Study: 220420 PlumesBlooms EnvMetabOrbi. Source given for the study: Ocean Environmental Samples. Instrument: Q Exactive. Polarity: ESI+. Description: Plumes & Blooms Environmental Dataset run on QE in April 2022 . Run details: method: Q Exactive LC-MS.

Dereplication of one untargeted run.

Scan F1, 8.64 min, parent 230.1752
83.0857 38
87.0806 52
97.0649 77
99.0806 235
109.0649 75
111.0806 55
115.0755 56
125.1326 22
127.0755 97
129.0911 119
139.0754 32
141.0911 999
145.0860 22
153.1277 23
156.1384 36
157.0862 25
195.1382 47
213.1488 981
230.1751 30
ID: Ion C12H24NO3+, likely [M+NH4]+ of C12H20O3; structure open.
Peak formulas, by exact mass: 87.0806 C5H11O+; 97.0649 C6H9O+; 99.0806 C6H11O+; 109.0649 C7H9O+; 111.0806 C7H11O+; 115.0755 C6H11O2+; 127.0755 C7H11O2+; 129.0911 C7H13O2+; 141.0911 C8H13O2+ loss of C4H11NO; 195.1382 C12H19O2+ loss of H2O + NH3; 213.1488 C12H21O3+ loss of NH3; 230.1751 C12H24NO3+ (precursor)

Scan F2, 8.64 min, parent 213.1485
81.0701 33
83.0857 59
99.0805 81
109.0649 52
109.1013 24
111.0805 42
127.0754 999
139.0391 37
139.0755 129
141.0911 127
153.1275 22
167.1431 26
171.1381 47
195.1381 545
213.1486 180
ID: Ion formula C12H21O3+; adduct and structure open.
Peak formulas, by exact mass: 83.0857 C6H11+; 99.0805 C6H11O+; 109.0649 C7H9O+; 111.0805 C7H11O+; 127.0754 C7H11O2+ loss of C5H10O; 139.0755 C8H11O2+ loss of C4H10O; 141.0911 C8H13O2+ loss of C4H8O; 171.1381 C10H19O2+ loss of C2H2O; 195.1381 C12H19O2+ loss of H2O; 213.1486 C12H21O3+ (precursor)

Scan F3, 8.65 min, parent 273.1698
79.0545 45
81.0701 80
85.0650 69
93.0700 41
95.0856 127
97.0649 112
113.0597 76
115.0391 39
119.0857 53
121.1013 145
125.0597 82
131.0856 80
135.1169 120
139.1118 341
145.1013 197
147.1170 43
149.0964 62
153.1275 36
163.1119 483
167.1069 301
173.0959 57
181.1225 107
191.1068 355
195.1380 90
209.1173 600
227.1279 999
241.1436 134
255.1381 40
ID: Ion C14H25O5+, likely [M+H]+ of C14H24O5; structure open.
Peak formulas, by exact mass: 79.0545 C6H7+; 81.0701 C6H9+; 85.0650 C5H9O+; 93.0700 C7H9+; 95.0856 C7H11+; 97.0649 C6H9O+; 113.0597 C6H9O2+; 119.0857 C9H11+; 121.1013 C9H13+; 125.0597 C7H9O2+; 131.0856 C10H11+; 135.1169 C10H15+; 139.1118 C9H15O+; 145.1013 C11H13+; 147.1170 C11H15+; 149.0964 C10H13O+; 163.1119 C11H15O+; 167.1069 C10H15O2+; 173.0959 C12H13O+; 181.1225 C11H17O2+ loss of C3H8O3; 191.1068 C12H15O2+ loss of C2H10O3; 195.1380 C12H19O2+ loss of C2H6O3; 209.1173 C12H17O3+ loss of C2H8O2; 227.1279 C12H19O4+ loss of C2H6O; 241.1436 C13H21O4+ loss of CH4O

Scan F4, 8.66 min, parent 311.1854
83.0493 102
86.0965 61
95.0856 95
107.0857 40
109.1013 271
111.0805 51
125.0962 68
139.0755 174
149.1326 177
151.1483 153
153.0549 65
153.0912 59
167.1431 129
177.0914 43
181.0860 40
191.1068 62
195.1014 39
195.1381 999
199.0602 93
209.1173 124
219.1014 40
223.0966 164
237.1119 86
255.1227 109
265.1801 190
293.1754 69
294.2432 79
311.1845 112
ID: Ion formula C17H27O5+; adduct and structure open.
Peak formulas, by exact mass: 83.0493 C5H7O+; 95.0856 C7H11+; 107.0857 C8H11+; 109.1013 C8H13+; 111.0805 C7H11O+; 125.0962 C8H13O+; 139.0755 C8H11O2+; 149.1326 C11H17+; 151.1483 C11H19+; 153.0549 C8H9O3+; 153.0912 C9H13O2+; 167.1431 C11H19O+; 177.0914 C11H13O2+; 191.1068 C12H15O2+; 195.1381 C12H19O2+; 199.0602 C9H11O5+; 209.1173 C12H17O3+; 223.0966 C12H15O4+ loss of C5H12O; 237.1119 C13H17O4+ loss of C4H10O; 255.1227 C13H19O5+ loss of C4H8; 265.1801 C16H25O3+ loss of CH2O2; 293.1754 C17H25O4+ loss of H2O; 311.1845 C17H27O5+ (precursor)

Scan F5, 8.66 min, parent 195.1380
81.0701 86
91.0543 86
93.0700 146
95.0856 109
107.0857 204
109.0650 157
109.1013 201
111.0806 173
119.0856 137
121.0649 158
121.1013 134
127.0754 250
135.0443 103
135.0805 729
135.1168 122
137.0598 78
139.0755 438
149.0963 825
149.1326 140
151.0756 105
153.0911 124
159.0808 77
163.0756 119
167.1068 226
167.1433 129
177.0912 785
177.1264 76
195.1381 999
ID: Ion formula C12H19O2+; adduct and structure open.
Peak formulas, by exact mass: 81.0701 C6H9+; 91.0543 C7H7+; 93.0700 C7H9+; 95.0856 C7H11+; 107.0857 C8H11+ loss of C4H8O2; 109.0650 C7H9O+ loss of C5H10O; 109.1013 C8H13+ loss of C4H6O2; 111.0806 C7H11O+ loss of C5H8O; 119.0856 C9H11+ loss of C3H8O2; 121.0649 C8H9O+ loss of C4H10O; 121.1013 C9H13+ loss of C3H6O2; 127.0754 C7H11O2+ loss of C5H8; 135.0805 C9H11O+ loss of C3H8O; 135.1168 C10H15+ loss of C2H4O2; 137.0598 C8H9O2+ loss of C4H10; 139.0755 C8H11O2+ loss of C4H8; 149.0963 C10H13O+ loss of C2H6O; 149.1326 C11H17+ loss of CH2O2; 151.0756 C9H11O2+ loss of C3H8; 153.0911 C9H13O2+ loss of C3H6; 167.1068 C10H15O2+ loss of C2H4; 167.1433 C11H19O+ loss of CO; 195.1381 C12H19O2+ (precursor)

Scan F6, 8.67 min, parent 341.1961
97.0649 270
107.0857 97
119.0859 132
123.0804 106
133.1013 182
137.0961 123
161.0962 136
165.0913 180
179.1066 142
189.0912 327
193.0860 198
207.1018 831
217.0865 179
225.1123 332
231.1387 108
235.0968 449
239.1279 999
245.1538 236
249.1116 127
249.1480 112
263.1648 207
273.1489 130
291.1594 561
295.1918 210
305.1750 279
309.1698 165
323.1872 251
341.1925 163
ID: Ion C18H29O6+, likely [M+H]+ of C18H28O6; structure open.
Peak formulas, by exact mass: 97.0649 C6H9O+; 107.0857 C8H11+; 119.0859 C9H11+; 123.0804 C8H11O+; 133.1013 C10H13+; 137.0961 C9H13O+; 161.0962 C11H13O+; 165.0913 C10H13O2+; 179.1066 C11H15O2+; 193.0860 C11H13O3+; 207.1018 C12H15O3+; 225.1123 C12H17O4+; 231.1387 C15H19O2+; 239.1279 C13H19O4+; 245.1538 C16H21O2+ loss of C2H8O4; 249.1480 C15H21O3+ loss of C3H8O3; 263.1648 C16H23O3+ loss of C2H6O3; 273.1489 C17H21O3+ loss of CH8O3; 291.1594 C17H23O4+ loss of CH6O2; 305.1750 C18H25O4+ loss of 2 H2O; 309.1698 C17H25O5+ loss of CH4O; 341.1925 C18H29O6+ (precursor)

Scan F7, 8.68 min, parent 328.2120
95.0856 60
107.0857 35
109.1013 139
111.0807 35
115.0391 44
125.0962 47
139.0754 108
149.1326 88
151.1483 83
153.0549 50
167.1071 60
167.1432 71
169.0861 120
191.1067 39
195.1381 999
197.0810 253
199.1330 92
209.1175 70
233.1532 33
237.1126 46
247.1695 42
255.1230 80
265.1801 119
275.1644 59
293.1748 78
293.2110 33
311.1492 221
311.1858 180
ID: Ion C17H30NO5+, likely [M+NH4]+ of C17H26O5; structure open.
Peak formulas, by exact mass: 95.0856 C7H11+; 109.1013 C8H13+; 115.0391 C5H7O3+; 125.0962 C8H13O+; 139.0754 C8H11O2+; 149.1326 C11H17+; 151.1483 C11H19+; 153.0549 C8H9O3+; 167.1071 C10H15O2+; 167.1432 C11H19O+; 169.0861 C9H13O3+; 195.1381 C12H19O2+; 197.0810 C10H13O4+; 199.1330 C11H19O3+; 209.1175 C12H17O3+; 247.1695 C16H23O2+ loss of CH7NO3; 255.1230 C13H19O5+ loss of C4H11N; 265.1801 C16H25O3+ loss of CH5NO2; 275.1644 C17H23O3+ loss of 2 H2O + NH3; 293.1748 C17H25O4+ loss of H2O + NH3; 311.1858 C17H27O5+ loss of NH3

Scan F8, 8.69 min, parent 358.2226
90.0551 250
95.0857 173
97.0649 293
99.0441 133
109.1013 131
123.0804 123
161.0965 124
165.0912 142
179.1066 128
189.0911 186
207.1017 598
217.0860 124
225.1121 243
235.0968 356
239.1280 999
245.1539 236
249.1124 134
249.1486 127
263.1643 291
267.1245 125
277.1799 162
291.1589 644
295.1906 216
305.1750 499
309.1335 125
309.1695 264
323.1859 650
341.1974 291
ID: Ion formula C18H32NO6+; adduct and structure open.
Peak formulas, by exact mass: 95.0857 C7H11+; 97.0649 C6H9O+; 99.0441 C5H7O2+; 109.1013 C8H13+; 123.0804 C8H11O+; 161.0965 C11H13O+; 165.0912 C10H13O2+; 179.1066 C11H15O2+; 189.0911 C12H13O2+; 225.1121 C12H17O4+; 239.1280 C13H19O4+; 245.1539 C16H21O2+; 249.1486 C15H21O3+; 263.1643 C16H23O3+ loss of C2H9NO3; 277.1799 C17H25O3+ loss of CH7NO3; 291.1589 C17H23O4+ loss of CH9NO2; 295.1906 C17H27O4+ loss of CH5NO2; 305.1750 C18H25O4+ loss of 2 H2O + NH3; 309.1695 C17H25O5+ loss of CH7NO; 323.1859 C18H27O5+ loss of H2O + NH3

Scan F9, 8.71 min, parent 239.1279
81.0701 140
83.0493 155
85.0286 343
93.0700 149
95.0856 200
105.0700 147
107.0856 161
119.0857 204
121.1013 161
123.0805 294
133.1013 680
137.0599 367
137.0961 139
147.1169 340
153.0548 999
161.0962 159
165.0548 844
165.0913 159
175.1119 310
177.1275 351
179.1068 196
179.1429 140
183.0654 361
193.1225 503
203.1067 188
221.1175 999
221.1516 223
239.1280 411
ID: Ion formula C13H19O4+; adduct and structure open.
Peak formulas, by exact mass: 81.0701 C6H9+; 83.0493 C5H7O+; 85.0286 C4H5O2+; 93.0700 C7H9+; 95.0856 C7H11+; 105.0700 C8H9+; 107.0856 C8H11+; 119.0857 C9H11+; 121.1013 C9H13+; 123.0805 C8H11O+; 133.1013 C10H13+; 137.0599 C8H9O2+; 137.0961 C9H13O+; 147.1169 C11H15+ loss of C2H4O4; 153.0548 C8H9O3+ loss of C5H10O; 161.0962 C11H13O+ loss of C2H6O3; 165.0548 C9H9O3+ loss of C4H10O; 165.0913 C10H13O2+ loss of C3H6O2; 175.1119 C12H15O+ loss of CH2O2 + H2O; 177.1275 C12H17O+ loss of CH2O3; 179.1068 C11H15O2+ loss of C2H4O2; 183.0654 C9H11O4+ loss of C4H8; 193.1225 C12H17O2+ loss of CH2O2; 203.1067 C13H15O2+ loss of 2 H2O; 221.1175 C13H17O3+ loss of H2O; 239.1280 C13H19O4+ (precursor)

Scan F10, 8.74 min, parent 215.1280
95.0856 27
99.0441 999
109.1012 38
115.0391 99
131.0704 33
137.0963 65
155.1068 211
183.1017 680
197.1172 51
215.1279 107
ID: Ion C11H19O4+, likely [M+H]+ of C11H18O4; structure open.
Peak formulas, by exact mass: 99.0441 C5H7O2+; 115.0391 C5H7O3+; 137.0963 C9H13O+ loss of C2H6O3; 155.1068 C9H15O2+ loss of C2H4O2; 183.1017 C10H15O3+ loss of CH4O; 197.1172 C11H17O3+ loss of H2O; 215.1279 C11H19O4+ (precursor)
Structure candidates for C11H18O4 [M+H]+, most likely first: methyl 4,6-dioxodecanoate, CCCCC(=O)CC(=O)CCC(=O)OC: 18%; methyl 6,9-dioxodecanoate, COC(=O)CCCCC(=O)CCC(C)=O: 3%; something else: 79%

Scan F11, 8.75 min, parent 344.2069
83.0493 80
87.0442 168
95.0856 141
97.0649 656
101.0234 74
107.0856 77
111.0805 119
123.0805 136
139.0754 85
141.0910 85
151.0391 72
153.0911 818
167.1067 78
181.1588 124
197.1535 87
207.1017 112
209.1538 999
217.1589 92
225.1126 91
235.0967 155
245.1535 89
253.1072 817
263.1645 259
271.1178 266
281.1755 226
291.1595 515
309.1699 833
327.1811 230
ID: Ion C17H30NO6+, likely [M+NH4]+ of C17H26O6; structure open.
Peak formulas, by exact mass: 83.0493 C5H7O+; 87.0442 C4H7O2+; 95.0856 C7H11+; 97.0649 C6H9O+; 101.0234 C4H5O3+; 107.0856 C8H11+; 111.0805 C7H11O+; 123.0805 C8H11O+; 139.0754 C8H11O2+; 141.0910 C8H13O2+; 151.0391 C8H7O3+; 153.0911 C9H13O2+; 167.1067 C10H15O2+; 181.1588 C12H21O+; 197.1535 C12H21O2+; 209.1538 C13H21O2+; 217.1589 C15H21O+; 225.1126 C12H17O4+; 245.1535 C16H21O2+ loss of CH9NO4; 263.1645 C16H23O3+ loss of CH7NO3; 271.1178 C13H19O6+ loss of C4H11N; 281.1755 C16H25O4+ loss of CH5NO2; 291.1595 C17H23O4+ loss of 2 H2O + NH3; 309.1699 C17H25O5+ loss of H2O + NH3; 327.1811 C17H27O6+ loss of NH3

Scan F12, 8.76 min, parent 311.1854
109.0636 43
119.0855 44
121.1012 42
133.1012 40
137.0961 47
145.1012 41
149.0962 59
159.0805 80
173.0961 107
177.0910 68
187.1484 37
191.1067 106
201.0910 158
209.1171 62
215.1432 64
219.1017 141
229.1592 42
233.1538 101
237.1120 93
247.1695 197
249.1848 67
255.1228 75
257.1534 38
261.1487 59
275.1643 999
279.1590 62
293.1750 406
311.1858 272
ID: Ion formula C17H27O5+; adduct and structure open.
Peak formulas, by exact mass: 119.0855 C9H11+; 121.1012 C9H13+; 137.0961 C9H13O+; 145.1012 C11H13+; 149.0962 C10H13O+; 159.0805 C11H11O+; 177.0910 C11H13O2+; 191.1067 C12H15O2+; 209.1171 C12H17O3+; 215.1432 C15H19O+ loss of C2H8O4; 229.1592 C16H21O+ loss of CH6O4; 233.1538 C15H21O2+ loss of C2H6O3; 237.1120 C13H17O4+ loss of C4H10O; 247.1695 C16H23O2+ loss of CH2O2 + H2O; 249.1848 C16H25O2+ loss of CH2O3; 255.1228 C13H19O5+ loss of C4H8; 261.1487 C16H21O3+ loss of CH6O2; 275.1643 C17H23O3+ loss of 2 H2O; 279.1590 C16H23O4+ loss of CH4O; 293.1750 C17H25O4+ loss of H2O; 311.1858 C17H27O5+ (precursor)

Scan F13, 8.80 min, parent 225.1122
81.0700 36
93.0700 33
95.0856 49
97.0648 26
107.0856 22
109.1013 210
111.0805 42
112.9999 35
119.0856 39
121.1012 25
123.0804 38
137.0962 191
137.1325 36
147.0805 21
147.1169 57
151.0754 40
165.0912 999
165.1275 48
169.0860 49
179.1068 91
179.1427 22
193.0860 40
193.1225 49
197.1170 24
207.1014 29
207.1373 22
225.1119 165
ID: Ion formula C12H17O4+; adduct and structure open.
Peak formulas, by exact mass: 95.0856 C7H11+; 109.1013 C8H13+; 111.0805 C7H11O+; 137.0962 C9H13O+ loss of C3H4O3; 147.1169 C11H15+ loss of CH2O4; 151.0754 C9H11O2+ loss of C3H6O2; 165.0912 C10H13O2+ loss of C2H4O2; 169.0860 C9H13O3+ loss of C3H4O; 179.1068 C11H15O2+ loss of CH2O2; 193.0860 C11H13O3+ loss of CH4O; 225.1119 C12H17O4+ (precursor)

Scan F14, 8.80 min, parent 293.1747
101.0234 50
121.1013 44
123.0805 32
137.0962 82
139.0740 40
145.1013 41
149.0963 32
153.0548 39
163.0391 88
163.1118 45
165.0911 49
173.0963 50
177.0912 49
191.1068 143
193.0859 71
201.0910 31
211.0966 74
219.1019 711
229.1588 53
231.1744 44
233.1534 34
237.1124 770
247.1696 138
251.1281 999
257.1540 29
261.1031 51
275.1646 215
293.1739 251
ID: Ion formula C17H25O4+; adduct and structure open.
Peak formulas, by exact mass: 101.0234 C4H5O3+; 121.1013 C9H13+; 137.0962 C9H13O+; 145.1013 C11H13+; 163.0391 C9H7O3+; 163.1118 C11H15O+; 165.0911 C10H13O2+; 173.0963 C12H13O+; 177.0912 C11H13O2+; 191.1068 C12H15O2+; 193.0859 C11H13O3+; 211.0966 C11H15O4+ loss of C6H10; 219.1019 C13H15O3+ loss of C4H10O; 229.1588 C16H21O+ loss of CH2O2 + H2O; 231.1744 C16H23O+ loss of CH2O3; 237.1124 C13H17O4+ loss of C4H8; 247.1696 C16H23O2+ loss of CH2O2; 251.1281 C14H19O4+ loss of C3H6; 275.1646 C17H23O3+ loss of H2O; 293.1739 C17H25O4+ (precursor)

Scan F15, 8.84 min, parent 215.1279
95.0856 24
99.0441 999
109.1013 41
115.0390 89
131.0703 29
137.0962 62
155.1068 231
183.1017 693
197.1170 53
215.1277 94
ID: Ion formula C11H19O4+; adduct and structure open. Likely class: Keto acids and derivatives.
Peak formulas, by exact mass: 99.0441 C5H7O2+; 109.1013 C8H13+; 115.0390 C5H7O3+; 137.0962 C9H13O+ loss of C2H6O3; 155.1068 C9H15O2+ loss of C2H4O2; 183.1017 C10H15O3+ loss of CH4O; 197.1170 C11H17O3+ loss of H2O; 215.1277 C11H19O4+ (precursor)

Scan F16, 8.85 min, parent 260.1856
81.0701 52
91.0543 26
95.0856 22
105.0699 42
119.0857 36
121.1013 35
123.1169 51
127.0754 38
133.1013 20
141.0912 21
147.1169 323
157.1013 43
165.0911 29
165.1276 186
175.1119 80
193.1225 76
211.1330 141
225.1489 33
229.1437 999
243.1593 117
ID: Ion formula C13H26NO4+; adduct and structure open.
Peak formulas, by exact mass: 81.0701 C6H9+; 105.0699 C8H9+; 123.1169 C9H15+; 147.1169 C11H15+; 157.1013 C12H13+; 165.1276 C11H17O+ loss of C2H9NO3; 175.1119 C12H15O+ loss of CH11NO3; 193.1225 C12H17O2+ loss of CH9NO2; 211.1330 C12H19O3+ loss of CH7NO; 229.1437 C12H21O4+ loss of CH5N; 243.1593 C13H23O4+ loss of NH3

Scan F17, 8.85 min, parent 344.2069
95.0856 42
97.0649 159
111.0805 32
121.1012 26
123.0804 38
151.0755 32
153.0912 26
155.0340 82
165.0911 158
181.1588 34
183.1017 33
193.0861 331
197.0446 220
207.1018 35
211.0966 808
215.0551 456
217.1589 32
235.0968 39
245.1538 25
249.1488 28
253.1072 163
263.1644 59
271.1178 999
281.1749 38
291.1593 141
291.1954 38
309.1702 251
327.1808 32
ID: Ion C17H30NO6+, likely [M+NH4]+ of C17H26O6; structure open.
Peak formulas, by exact mass: 95.0856 C7H11+; 97.0649 C6H9O+; 155.0340 C7H7O4+; 165.0911 C10H13O2+; 211.0966 C11H15O4+; 215.0551 C9H11O6+; 263.1644 C16H23O3+ loss of CH7NO3; 271.1178 C13H19O6+ loss of C4H11N; 291.1593 C17H23O4+ loss of 2 H2O + NH3; 309.1702 C17H25O5+ loss of H2O + NH3

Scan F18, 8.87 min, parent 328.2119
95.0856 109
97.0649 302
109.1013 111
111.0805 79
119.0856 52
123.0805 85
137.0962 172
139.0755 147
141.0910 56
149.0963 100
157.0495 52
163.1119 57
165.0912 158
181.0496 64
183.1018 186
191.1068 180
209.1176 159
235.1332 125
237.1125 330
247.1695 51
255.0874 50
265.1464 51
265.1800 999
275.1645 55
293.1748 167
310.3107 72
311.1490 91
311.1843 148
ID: Ion C17H30NO5+, likely [M+NH4]+ of C17H26O5; structure open.
Peak formulas, by exact mass: 95.0856 C7H11+; 97.0649 C6H9O+; 109.1013 C8H13+; 111.0805 C7H11O+; 119.0856 C9H11+; 123.0805 C8H11O+; 137.0962 C9H13O+; 139.0755 C8H11O2+; 141.0910 C8H13O2+; 149.0963 C10H13O+; 157.0495 C7H9O4+; 163.1119 C11H15O+; 165.0912 C10H13O2+; 183.1018 C10H15O3+; 209.1176 C12H17O3+; 235.1332 C14H19O3+ loss of C3H11NO2; 247.1695 C16H23O2+ loss of CH7NO3; 265.1800 C16H25O3+ loss of CH5NO2; 275.1645 C17H23O3+ loss of 2 H2O + NH3; 293.1748 C17H25O4+ loss of H2O + NH3

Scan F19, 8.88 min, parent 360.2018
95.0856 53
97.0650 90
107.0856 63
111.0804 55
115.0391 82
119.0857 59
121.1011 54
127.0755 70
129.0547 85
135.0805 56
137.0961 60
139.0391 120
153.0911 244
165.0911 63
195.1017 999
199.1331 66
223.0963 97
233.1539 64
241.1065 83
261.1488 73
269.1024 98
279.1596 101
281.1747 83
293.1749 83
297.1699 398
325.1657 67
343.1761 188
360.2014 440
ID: Tentative composition C17H30NO7+.
Peak formulas, by exact mass: 95.0856 C7H11+; 97.0650 C6H9O+; 107.0856 C8H11+; 111.0804 C7H11O+; 115.0391 C5H7O3+; 119.0857 C9H11+; 121.1011 C9H13+; 127.0755 C7H11O2+; 129.0547 C6H9O3+; 135.0805 C9H11O+; 137.0961 C9H13O+; 139.0391 C7H7O3+; 153.0911 C9H13O2+; 165.0911 C10H13O2+; 195.1017 C11H15O3+; 199.1331 C11H19O3+; 233.1539 C15H21O2+; 241.1065 C12H17O5+; 261.1488 C16H21O3+ loss of CH9NO4; 279.1596 C16H23O4+ loss of CH7NO3; 281.1747 C16H25O4+ loss of CH5NO3; 297.1699 C16H25O5+ loss of CH5NO2; 325.1657 C17H25O6+ loss of H2O + NH3; 343.1761 C17H27O7+ loss of NH3; 360.2014 C17H30NO7+ (precursor)

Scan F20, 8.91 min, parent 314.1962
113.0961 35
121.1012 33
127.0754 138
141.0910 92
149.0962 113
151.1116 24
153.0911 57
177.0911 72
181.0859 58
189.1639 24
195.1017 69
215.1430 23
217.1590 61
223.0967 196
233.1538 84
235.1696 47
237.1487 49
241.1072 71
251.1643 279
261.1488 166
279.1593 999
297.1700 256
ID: Ion C16H28NO5+, likely [M+NH4]+ of C16H24O5; structure open.
Peak formulas, by exact mass: 127.0754 C7H11O2+; 141.0910 C8H13O2+; 149.0962 C10H13O+; 153.0911 C9H13O2+; 181.0859 C10H13O3+; 195.1017 C11H15O3+; 217.1590 C15H21O+ loss of CH7NO4; 233.1538 C15H21O2+ loss of CH7NO3; 235.1696 C15H23O2+ loss of CH5NO3; 237.1487 C14H21O3+ loss of C2H7NO2; 241.1072 C12H17O5+ loss of C4H11N; 251.1643 C15H23O3+ loss of CH5NO2; 261.1488 C16H21O3+ loss of 2 H2O + NH3; 279.1593 C16H23O4+ loss of H2O + NH3; 297.1700 C16H25O5+ loss of NH3
